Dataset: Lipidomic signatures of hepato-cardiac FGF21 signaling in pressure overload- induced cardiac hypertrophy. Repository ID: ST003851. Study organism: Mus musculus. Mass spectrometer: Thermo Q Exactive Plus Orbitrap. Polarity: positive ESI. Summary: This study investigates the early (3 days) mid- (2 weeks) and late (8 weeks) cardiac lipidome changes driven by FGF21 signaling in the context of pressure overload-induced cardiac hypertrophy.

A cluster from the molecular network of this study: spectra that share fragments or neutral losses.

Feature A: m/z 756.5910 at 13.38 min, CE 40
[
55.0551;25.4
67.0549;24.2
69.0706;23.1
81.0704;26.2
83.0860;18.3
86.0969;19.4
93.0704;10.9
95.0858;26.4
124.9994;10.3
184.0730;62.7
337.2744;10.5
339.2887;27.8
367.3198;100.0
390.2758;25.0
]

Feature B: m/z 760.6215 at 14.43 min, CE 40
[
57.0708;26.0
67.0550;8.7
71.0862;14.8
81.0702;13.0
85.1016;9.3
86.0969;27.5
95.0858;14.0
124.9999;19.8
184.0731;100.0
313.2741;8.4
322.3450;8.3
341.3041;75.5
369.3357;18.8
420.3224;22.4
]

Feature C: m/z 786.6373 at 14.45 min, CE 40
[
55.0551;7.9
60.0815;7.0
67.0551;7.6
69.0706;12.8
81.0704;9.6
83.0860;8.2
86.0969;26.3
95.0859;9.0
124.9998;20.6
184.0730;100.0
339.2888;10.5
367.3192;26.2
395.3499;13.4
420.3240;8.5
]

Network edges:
C vs B: delta m/z 26.0158, +C2H2
C vs A: delta m/z 30.0463, +C2H6

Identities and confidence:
B: [M+H]+ of PC O-35:1, C43H86NO7P (rule-based lipid annotation).
C: The ion is C45H89NO7P+. Likely class: Glycerophospholipids.
A: The ion is C43H83NO7P+.
